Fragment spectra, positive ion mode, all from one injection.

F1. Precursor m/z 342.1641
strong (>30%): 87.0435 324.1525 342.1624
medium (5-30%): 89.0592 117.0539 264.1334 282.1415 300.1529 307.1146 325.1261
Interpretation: Ion formula probably C15H24N3O6+. (p = 0.71). It comes off at 3.8 min.
Peak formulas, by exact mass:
- 87.0435 C4H7O2+
- 89.0592 C4H9O2+
- 117.0539 C5H9O3+
- 264.1334 C13H18N3O3+ loss of C2H6O3
- 300.1529 C13H22N3O5+ loss of C2H2O
- 324.1525 C15H22N3O5+ loss of H2O
- 342.1624 C15H24N3O6+ precursor

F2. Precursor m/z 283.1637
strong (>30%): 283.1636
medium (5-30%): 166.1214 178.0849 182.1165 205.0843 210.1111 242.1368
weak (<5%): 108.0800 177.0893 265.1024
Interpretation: The ion is C14H23N2O4+. Another ion of the same compound would help confirm this. (p = 0.94). It comes off at 3.9 min.
Peak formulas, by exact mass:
- 108.0800 C7H10N+ loss of C7H13NO4
- 166.1214 C10H16NO+ loss of C4H7NO3
- 177.0893 C11H13O2+ loss of C3H10N2O2
- 178.0849 C10H12NO2+ loss of C4H11NO2
- 182.1165 C10H16NO2+ loss of C4H7NO2
- 205.0843 C12H13O3+ loss of C2H10N2O
- 210.1111 C11H16NO3+ loss of C3H7NO
- 242.1368 C12H20NO4+ loss of C2H3N
- 283.1636 C14H23N2O4+ precursor

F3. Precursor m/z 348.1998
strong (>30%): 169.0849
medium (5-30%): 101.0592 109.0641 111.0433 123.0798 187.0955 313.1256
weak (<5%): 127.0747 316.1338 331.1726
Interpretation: Ion C16H30NO7+, likely [M+NH4]+ of C16H26O7; structure open. (p = 0.94). It comes off at 3.9 min.
Peak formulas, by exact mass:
- 101.0592 C5H9O2+
- 109.0641 C7H9O+
- 111.0433 C6H7O2+
- 123.0798 C8H11O+
- 127.0747 C7H11O2+
- 169.0849 C9H13O3+ loss of C7H17NO4
- 187.0955 C9H15O4+ loss of C7H15NO3
- 331.1726 C16H27O7+ loss of NH3

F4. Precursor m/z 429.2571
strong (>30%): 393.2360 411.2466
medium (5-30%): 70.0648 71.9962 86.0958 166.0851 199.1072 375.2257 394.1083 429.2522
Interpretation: Ion C21H37N2O7+, likely [M+H]+ of C21H36N2O7; structure open. (p = 0.82). It comes off at 3.9 min.
Peak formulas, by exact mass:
- 70.0648 C4H8N+
- 86.0958 C5H12N+
- 166.0851 C9H12NO2+
- 199.1072 C9H15N2O3+
- 375.2257 C21H31N2O4+ loss of 3 H2O
- 393.2360 C21H33N2O5+ loss of 2 H2O
- 411.2466 C21H35N2O6+ loss of H2O
- 429.2522 C21H37N2O7+ precursor

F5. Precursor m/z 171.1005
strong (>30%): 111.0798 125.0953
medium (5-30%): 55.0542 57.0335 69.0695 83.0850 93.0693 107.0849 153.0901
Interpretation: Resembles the [M+H]+ spectrum of 3-phenyllactic acid (O=C(O)C(O)Cc1ccccc1, m/z 167.0703); the precursor differs by +H4. That gives C9H14O3 ([M+H]+). Probably four more hydrogens; the site is not known. The link is tentative. It comes off at 4.0 min.
Peak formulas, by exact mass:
- 83.0850 C6H11+ loss of C3H4O3
- 93.0693 C7H9+ loss of C2H6O3
- 107.0849 C8H11+ loss of CH2O2 + H2O
- 111.0798 C7H11O+ loss of C2H4O2
- 125.0953 C8H13O+ loss of CH2O2
- 153.0901 C9H13O2+ loss of H2O

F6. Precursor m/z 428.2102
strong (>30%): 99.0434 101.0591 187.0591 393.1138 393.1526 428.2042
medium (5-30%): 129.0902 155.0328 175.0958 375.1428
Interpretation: Ion C17H34NO11+, likely [M+NH4]+ of C17H30O11; structure open. (p = 0.92). It comes off at 4.0 min.
Peak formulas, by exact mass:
- 99.0434 C5H7O2+
- 101.0591 C5H9O2+
- 129.0902 C7H13O2+
- 155.0328 C7H7O4+
- 175.0958 C8H15O4+
- 187.0591 C8H11O5+

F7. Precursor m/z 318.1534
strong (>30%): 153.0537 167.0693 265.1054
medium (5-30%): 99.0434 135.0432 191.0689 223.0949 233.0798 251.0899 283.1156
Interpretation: Ion C14H24NO7+, likely [M+NH4]+ of C14H20O7; structure open. (p = 0.98). It comes off at 4.1 min.
Peak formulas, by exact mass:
- 99.0434 C5H7O2+
- 135.0432 C8H7O2+ loss of C6H17NO5
- 153.0537 C8H9O3+ loss of C6H15NO4
- 167.0693 C9H11O3+ loss of C5H13NO4
- 191.0689 C11H11O3+ loss of C3H13NO4
- 223.0949 C12H15O4+ loss of C2H9NO3
- 233.0798 C13H13O4+ loss of CH11NO3
- 251.0899 C13H15O5+ loss of CH9NO2
- 265.1054 C14H17O5+ loss of 2 H2O + NH3
- 283.1156 C14H19O6+ loss of H2O + NH3

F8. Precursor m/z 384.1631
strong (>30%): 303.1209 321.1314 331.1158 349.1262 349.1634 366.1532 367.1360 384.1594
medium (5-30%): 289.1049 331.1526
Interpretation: Not annotated. It comes off at 4.1 min.

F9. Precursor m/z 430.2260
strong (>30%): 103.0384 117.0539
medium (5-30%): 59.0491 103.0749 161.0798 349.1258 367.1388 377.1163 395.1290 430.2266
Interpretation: Ion C17H36NO11+, likely [M+NH4]+ of C17H32O11; structure open. Class: Carboxylic acids and derivatives. (p = 0.96). It comes off at 4.2 min.
Peak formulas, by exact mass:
- 59.0491 C3H7O+
- 103.0384 C4H7O3+
- 103.0749 C5H11O2+
- 117.0539 C5H9O3+
- 161.0798 C7H13O4+
- 430.2266 C17H36NO11+ precursor
Ranked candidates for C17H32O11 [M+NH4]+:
- COC(=O)COCCOCCOCCOCCOCCOCCOCC(=O)O 0.44
- something else 0.56

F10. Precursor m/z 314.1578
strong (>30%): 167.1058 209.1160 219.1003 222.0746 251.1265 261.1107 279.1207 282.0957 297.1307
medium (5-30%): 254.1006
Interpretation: The ion is C15H24NO6+. (p = 1.00). It comes off at 4.3 min.
Peak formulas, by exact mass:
- 167.1058 C10H15O2+ loss of C5H9NO4
- 209.1160 C12H17O3+ loss of C3H7NO3
- 219.1003 C13H15O3+ loss of C2H9NO3
- 251.1265 C14H19O4+ loss of CH5NO2
- 254.1006 C12H16NO5+ loss of C3H8O
- 261.1107 C15H17O4+ loss of 2 H2O + NH3
- 279.1207 C15H19O5+ loss of H2O + NH3
- 297.1307 C15H21O6+ loss of NH3

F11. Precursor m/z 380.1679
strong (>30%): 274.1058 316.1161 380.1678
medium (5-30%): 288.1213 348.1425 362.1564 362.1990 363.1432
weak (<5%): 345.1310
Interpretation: The ion is C19H26NO7+. (p = 0.99). It comes off at 4.4 min.
Peak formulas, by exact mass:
- 274.1058 C15H16NO4+ loss of C4H10O3
- 288.1213 C16H18NO4+ loss of C3H8O3
- 316.1161 C17H18NO5+ loss of C2H8O2
- 345.1310 C19H21O6+ loss of H2O + NH3
- 348.1425 C18H22NO6+ loss of CH4O
- 380.1678 C19H26NO7+ precursor

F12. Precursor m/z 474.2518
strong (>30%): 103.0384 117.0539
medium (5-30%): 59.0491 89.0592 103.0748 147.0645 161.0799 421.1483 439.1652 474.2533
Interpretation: Ion C19H40NO12+, likely [M+NH4]+ of C19H36O12; structure open. Class: Carboxylic acids and derivatives. (p = 0.95). It comes off at 4.4 min.
Peak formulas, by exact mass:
- 59.0491 C3H7O+
- 89.0592 C4H9O2+
- 103.0384 C4H7O3+
- 103.0748 C5H11O2+
- 117.0539 C5H9O3+
- 147.0645 C6H11O4+
- 161.0799 C7H13O4+
- 474.2533 C19H40NO12+ precursor
Ranked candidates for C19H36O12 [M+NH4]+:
- COC(=O)COCCOCCOCCOCCOCCOCCOCCOCC(=O)O 0.59
- something else 0.41

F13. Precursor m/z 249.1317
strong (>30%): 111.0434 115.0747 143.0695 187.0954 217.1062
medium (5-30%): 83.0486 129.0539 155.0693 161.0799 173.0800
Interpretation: Ion C11H21O6+, likely [M+H]+ of C11H20O6; structure open. (p = 0.97). It comes off at 4.5 min.
Peak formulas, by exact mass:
- 83.0486 C5H7O+ loss of C6H14O5
- 111.0434 C6H7O2+ loss of C5H14O4
- 115.0747 C6H11O2+ loss of C5H10O4
- 129.0539 C6H9O3+ loss of C5H12O3
- 143.0695 C7H11O3+ loss of C4H10O3
- 155.0693 C8H11O3+ loss of C3H10O3
- 161.0799 C7H13O4+ loss of C4H8O2
- 173.0800 C8H13O4+ loss of C3H8O2
- 187.0954 C9H15O4+ loss of C2H6O2
- 217.1062 C10H17O5+ loss of CH4O
Ranked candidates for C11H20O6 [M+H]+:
- 6-O-[2-(2-hydroxyethoxy)ethyl] 1-O-methyl hexanedioate, COC(=O)CCCCC(=O)OCCOCCO (in silico) 0.13
- O=C(O)CCCCCC(=O)OCCOCCO (in silico) 0.04
- something else 0.83

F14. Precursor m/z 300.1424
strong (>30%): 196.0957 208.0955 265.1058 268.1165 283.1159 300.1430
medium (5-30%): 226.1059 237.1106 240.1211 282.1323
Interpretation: The ion is C14H22NO6+. (p = 1.00). It comes off at 4.5 min.
Peak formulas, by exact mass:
- 196.0957 C10H14NO3+ loss of C4H8O3
- 208.0955 C11H14NO3+ loss of C3H8O3
- 226.1059 C11H16NO4+ loss of C3H6O2
- 237.1106 C13H17O4+ loss of CH5NO2
- 240.1211 C12H18NO4+ loss of C2H4O2
- 265.1058 C14H17O5+ loss of H2O + NH3
- 268.1165 C13H18NO5+ loss of CH4O
- 282.1323 C14H20NO5+ loss of H2O
- 283.1159 C14H19O6+ loss of NH3
- 300.1430 C14H22NO6+ precursor

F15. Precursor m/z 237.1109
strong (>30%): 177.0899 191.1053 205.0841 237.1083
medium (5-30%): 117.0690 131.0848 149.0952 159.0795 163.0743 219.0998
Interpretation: Not annotated. It comes off at 4.7 min.

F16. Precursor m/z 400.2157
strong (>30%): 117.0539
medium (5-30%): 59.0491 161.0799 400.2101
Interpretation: Ion C16H34NO10+, likely [M+NH4]+ of C16H30O10; structure open. Class: Carboxylic acids and derivatives. (p = 0.97). It comes off at 4.7 min.
Peak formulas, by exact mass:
- 59.0491 C3H7O+
- 117.0539 C5H9O3+
- 161.0799 C7H13O4+
Ranked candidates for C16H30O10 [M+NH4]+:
- COC(=O)COCCOCCOCCOCCOCCOCC(=O)OC 0.47
- O=C(O)CCOCCOCCOCCOCCOCCOCCC(=O)O 0.04
- something else 0.49

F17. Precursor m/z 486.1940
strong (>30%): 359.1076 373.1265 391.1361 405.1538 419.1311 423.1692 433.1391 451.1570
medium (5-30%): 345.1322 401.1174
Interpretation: The ion is C22H32NO11+. (p = 1.00). It comes off at 4.7 min.
Peak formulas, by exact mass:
- 345.1322 C19H21O6+ loss of C3H11NO5
- 373.1265 C20H21O7+ loss of C2H11NO4
- 391.1361 C20H23O8+ loss of C2H9NO3
- 419.1311 C21H23O9+ loss of CH9NO2
- 451.1570 C22H27O10+ loss of H2O + NH3

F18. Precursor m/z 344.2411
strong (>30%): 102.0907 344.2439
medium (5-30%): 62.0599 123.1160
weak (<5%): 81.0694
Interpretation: Unknown. It comes off at 4.8 min.

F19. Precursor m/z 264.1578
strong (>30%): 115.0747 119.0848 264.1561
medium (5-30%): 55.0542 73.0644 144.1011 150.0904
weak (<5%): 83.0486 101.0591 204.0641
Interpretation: Unknown. It comes off at 4.8 min.

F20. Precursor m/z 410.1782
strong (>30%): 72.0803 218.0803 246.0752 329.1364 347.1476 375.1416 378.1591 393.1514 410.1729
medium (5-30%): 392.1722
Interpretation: The ion is C20H28NO8+. (p = 0.97). It comes off at 4.8 min.
Peak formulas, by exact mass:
- 218.0803 C12H12NO3+ loss of C8H16O5
- 246.0752 C13H12NO4+ loss of C7H16O4
- 329.1364 C19H21O5+ loss of CH7NO3
- 347.1476 C19H23O6+ loss of CH5NO2
- 375.1416 C20H23O7+ loss of H2O + NH3
- 393.1514 C20H25O8+ loss of NH3

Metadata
Source given for the study: environmental samples
Method: laboratory 30
Extract: PPL solid-phase extraction
Material: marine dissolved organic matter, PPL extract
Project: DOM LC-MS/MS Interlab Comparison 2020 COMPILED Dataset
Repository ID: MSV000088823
